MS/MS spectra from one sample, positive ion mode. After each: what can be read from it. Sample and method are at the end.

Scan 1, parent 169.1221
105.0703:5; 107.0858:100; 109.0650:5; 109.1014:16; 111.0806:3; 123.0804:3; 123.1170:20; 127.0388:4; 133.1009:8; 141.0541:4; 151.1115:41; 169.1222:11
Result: The precursor loses H2O (water) to 151.1115, CH2O2 (formic acid (or H2O + CO)) to 123.1170. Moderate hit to Geranic acid, CC(C)=CCCC(C)=CC(=O)O; C10H16O2 as [M+H]+. The formula is firmer than the structure. Class: Lipids and lipid-like molecules > Prenol lipids. Retention 0.2 min.

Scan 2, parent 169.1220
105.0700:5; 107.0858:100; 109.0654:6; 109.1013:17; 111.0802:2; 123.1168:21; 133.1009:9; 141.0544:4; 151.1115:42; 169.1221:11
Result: Assigned ions: 151.1115 C10H15O+, 107.0858 C8H11+. Formula C10H16O2, ion [M+H]+. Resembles Geranic acid (CC(C)=CCCC(C)=CC(=O)O) but not peak for peak; possibly an isomer. Retention 0.4 min.

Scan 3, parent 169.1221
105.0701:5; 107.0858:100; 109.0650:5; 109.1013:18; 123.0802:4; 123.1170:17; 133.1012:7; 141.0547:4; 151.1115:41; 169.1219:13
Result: Fragment formulas: 151.1115 C10H15O+, 109.1013 C8H13+, 107.0858 C8H11+. C10H16O2, [M+H]+: Geranic acid or an isomer (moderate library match). CC(C)=CCCC(C)=CC(=O)O. (Lipids and lipid-like molecules / Prenol lipids). Retention 0.5 min.

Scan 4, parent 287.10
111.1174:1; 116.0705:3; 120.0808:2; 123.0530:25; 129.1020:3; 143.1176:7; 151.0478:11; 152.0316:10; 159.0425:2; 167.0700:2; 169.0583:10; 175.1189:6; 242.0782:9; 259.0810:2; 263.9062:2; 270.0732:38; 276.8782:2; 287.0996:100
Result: Losses: H3N (ammonia) to 270.0732. Formula C13H16N2O4, ion [M+Na]+. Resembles Phenylacetylglutamine (c1ccccc1CC(=O)NC(CCC(N)=O)C(=O)O) but not peak for peak; possibly an isomer. Class: Carboxylic acids and derivatives. Retention 0.8 min.

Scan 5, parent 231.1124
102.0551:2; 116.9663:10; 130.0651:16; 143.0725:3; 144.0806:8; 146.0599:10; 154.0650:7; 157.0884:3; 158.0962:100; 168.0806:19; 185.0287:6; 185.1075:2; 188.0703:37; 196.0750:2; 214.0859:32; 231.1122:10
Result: The precursor loses H3N (ammonia) to 214.0859. [M+H]+ of Tetrahydroharman-3-carboxylic acid (C13H14N2O2); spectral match. C1(C(=O)O)Cc2c([nH]c3ccccc23)C(C)N1. Retention 0.8 min.

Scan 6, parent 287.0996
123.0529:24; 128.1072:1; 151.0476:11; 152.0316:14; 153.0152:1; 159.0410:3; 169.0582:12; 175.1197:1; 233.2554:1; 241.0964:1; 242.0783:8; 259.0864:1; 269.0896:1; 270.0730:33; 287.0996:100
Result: Fragments: 270.0730 C13H13NNaO4+, 123.0529 C4H8N2NaO+. Putatively Phenylacetylglutamine (C13H16N2O4, [M+Na]+): NC(=O)CCC(NC(=O)Cc1ccccc1)C(=O)O Stereochemistry is not determined. Compound class: Carboxylic acids and derivatives. Retention 1.0 min.

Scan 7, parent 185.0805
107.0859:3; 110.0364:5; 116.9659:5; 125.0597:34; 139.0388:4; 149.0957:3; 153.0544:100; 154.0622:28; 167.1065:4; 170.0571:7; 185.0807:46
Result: [M+H]+ of 3,4,5-Trimethoxyphenol (C9H12O4); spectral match. COc1cc(O)cc(OC)c1OC. Retention 1.0 min.

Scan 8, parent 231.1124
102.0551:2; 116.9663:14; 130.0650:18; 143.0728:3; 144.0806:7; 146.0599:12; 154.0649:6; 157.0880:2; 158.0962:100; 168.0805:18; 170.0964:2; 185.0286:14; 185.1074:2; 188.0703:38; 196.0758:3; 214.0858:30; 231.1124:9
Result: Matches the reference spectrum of Tetrahydroharman-3-carboxylic acid. Formula C13H14N2O2, ion [M+H]+, structure c1ccc2[nH]c3c(c2c1)CC(C(=O)O)NC3C. Retention 1.0 min.

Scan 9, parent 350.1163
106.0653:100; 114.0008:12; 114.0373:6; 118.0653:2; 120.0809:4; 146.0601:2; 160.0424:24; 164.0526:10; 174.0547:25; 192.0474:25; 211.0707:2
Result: [M+H]+ of Ampicillin (C16H19N3O4S); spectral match. CC1(C)SC2C(NC(=O)C(N)c3ccccc3)C(=O)N2C1C(=O)O. Belongs to Organoheterocyclic compounds / Lactams. Retention 1.0 min.

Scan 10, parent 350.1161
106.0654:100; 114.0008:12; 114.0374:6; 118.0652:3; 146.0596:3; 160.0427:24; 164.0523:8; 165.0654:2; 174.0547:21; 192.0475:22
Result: Fragment formulas: 192.0475 C10H10NOS+, 160.0427 C6H10NO2S+, 106.0654 C7H8N+. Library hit: Ampicillin; C16H19N3O4S; [M+H]+; CC1(C)SC2C(NC(=O)C(N)c3ccccc3)C(=O)N2C1C(=O)O. Stereochemistry is not determined. Retention 1.1 min.

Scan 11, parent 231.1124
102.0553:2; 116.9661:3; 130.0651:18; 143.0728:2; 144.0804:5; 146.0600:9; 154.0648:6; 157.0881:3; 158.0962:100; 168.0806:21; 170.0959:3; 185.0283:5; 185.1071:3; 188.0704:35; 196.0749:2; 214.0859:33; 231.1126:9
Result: Peaks explained: 188.0704 C11H10NO2+, 158.0962 C11H12N+. [M+H]+, C13H14N2O2, CC1NC(C(=O)O)Cc2c1[nH]c1ccccc21, Tetrahydroharman-3-carboxylic acid [level 2]. Compound class: Harmala alkaloids. Retention 1.3 min.

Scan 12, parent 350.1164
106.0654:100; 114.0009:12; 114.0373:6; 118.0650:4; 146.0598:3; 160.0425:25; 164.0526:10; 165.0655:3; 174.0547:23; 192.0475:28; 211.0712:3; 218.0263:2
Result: Peaks explained: 192.0475 C10H10NOS+, 174.0547 C10H8NO2+, 160.0425 C6H10NO2S+, 106.0654 C7H8N+. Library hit: Ampicillin; C16H19N3O4S; [M+H]+; N12C(=O)C(NC(=O)C(N)c3ccccc3)C1SC(C)(C)C2C(=O)O. A positional isomer or stereoisomer could give the same spectrum. Belongs to Organoheterocyclic compounds > Lactams. Retention 1.4 min.

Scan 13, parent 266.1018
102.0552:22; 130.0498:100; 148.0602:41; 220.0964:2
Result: Not annotated. Retention 1.7 min.

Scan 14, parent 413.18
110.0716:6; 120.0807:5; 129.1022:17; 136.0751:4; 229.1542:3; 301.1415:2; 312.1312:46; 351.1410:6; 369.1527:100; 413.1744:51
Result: No annotation. Retention 2.3 min.

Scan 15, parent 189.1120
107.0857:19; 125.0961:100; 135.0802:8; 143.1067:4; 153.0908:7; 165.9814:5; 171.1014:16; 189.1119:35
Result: Neutral losses: H2O (water) to 171.1014. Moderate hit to Azelaic acid, O=C(O)CCCCCCCC(=O)O; C9H16O4 as [M+H]+. The formula is firmer than the structure. Lipid shorthand: FA 9:1;O2. (Lipids and lipid-like molecules / Fatty Acyls). Retention 2.7 min.

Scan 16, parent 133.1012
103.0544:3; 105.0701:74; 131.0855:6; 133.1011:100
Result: No confident match or formula. Retention 3.1 min.

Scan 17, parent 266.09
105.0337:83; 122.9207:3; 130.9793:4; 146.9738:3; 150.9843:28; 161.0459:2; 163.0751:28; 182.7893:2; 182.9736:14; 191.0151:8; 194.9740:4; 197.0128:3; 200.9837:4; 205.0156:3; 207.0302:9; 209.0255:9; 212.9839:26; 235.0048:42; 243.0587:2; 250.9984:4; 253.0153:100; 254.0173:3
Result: Unassigned. Retention 3.7 min.

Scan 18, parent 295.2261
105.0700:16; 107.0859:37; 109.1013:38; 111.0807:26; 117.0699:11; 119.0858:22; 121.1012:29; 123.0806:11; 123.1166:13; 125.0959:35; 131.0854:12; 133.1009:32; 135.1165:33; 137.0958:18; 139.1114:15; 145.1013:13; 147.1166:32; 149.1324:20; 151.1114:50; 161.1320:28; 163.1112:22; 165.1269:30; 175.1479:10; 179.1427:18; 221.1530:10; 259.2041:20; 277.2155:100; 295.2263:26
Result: Neutral losses: H2O (water) to 277.2155. [M+H]+ of C18H30O3. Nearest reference: FA 18:3;O; the fit is partial. (fatty acid). Retention 3.8 min.

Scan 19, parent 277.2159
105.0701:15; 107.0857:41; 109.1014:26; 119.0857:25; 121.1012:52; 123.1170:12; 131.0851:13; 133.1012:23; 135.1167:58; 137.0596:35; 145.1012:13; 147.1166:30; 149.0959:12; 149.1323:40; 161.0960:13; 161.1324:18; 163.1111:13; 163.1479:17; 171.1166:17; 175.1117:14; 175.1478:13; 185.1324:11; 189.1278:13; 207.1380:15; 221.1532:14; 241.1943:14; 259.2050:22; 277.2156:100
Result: Fragment formulas: 135.1167 C10H15+, 121.1012 C9H13+, 107.0857 C8H11+. Level 3: C18H28O2 | [M+H]+ | FA 18:4 or isomer. The chain is known only by its carbons and double bonds. Belongs to fatty acid. Retention 4.0 min.

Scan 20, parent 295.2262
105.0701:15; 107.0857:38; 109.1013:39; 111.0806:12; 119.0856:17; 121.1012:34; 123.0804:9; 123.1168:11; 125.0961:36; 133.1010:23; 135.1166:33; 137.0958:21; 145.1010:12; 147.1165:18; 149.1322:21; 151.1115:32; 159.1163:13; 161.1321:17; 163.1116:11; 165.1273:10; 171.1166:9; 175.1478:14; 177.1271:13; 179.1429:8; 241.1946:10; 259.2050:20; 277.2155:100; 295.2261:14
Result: Peaks explained: 277.2155 C18H29O2+, 151.1115 C10H15O+, 135.1166 C10H15+, 121.1012 C9H13+, 109.1013 C8H13+, 107.0857 C8H11+. Level 3: C18H30O3 | [M+H]+ | FA 18:3;O or isomer. Only the carbons, unsaturation and extra oxygens of the chain are known. Retention 4.2 min.

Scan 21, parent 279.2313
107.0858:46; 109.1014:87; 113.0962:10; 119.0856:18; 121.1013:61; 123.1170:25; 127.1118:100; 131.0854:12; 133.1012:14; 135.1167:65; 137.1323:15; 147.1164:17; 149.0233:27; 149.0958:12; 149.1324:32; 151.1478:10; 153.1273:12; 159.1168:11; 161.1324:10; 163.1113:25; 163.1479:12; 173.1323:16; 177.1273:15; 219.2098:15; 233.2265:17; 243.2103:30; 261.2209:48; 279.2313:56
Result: Main product ions: 261.2209 C18H29O+, 135.1167 C10H15+, 127.1118 C8H15O+, 121.1013 C9H13+, 109.1014 C8H13+, 107.0858 C8H11+. Formula only (level 4): C18H30O2, [M+H]+. Retention 4.5 min.

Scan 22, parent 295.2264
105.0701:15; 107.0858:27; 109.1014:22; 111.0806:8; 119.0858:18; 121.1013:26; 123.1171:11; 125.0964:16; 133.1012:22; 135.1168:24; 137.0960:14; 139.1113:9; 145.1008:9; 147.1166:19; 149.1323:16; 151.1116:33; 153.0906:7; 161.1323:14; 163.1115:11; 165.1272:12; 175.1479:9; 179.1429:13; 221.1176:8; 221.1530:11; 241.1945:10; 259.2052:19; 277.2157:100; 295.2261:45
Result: Assigned ions: 277.2157 C18H29O2+, 151.1116 C10H15O+, 107.0858 C8H11+. Tentative: FA 18:3;O (C18H30O3, [M+H]+). The places of the oxygens and of any double bond are not determined. Retention 4.7 min.

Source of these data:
Listed for the study as a whole: Homo sapiens, Felis catus
Instrument: qExactive
Preparation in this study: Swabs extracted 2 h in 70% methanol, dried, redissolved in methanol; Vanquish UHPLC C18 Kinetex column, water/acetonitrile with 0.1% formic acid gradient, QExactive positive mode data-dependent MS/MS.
Extract: 70% methanol swab extract
Method: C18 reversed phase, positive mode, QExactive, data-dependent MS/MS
Dataset: Fermentation Festival Samples GNPS
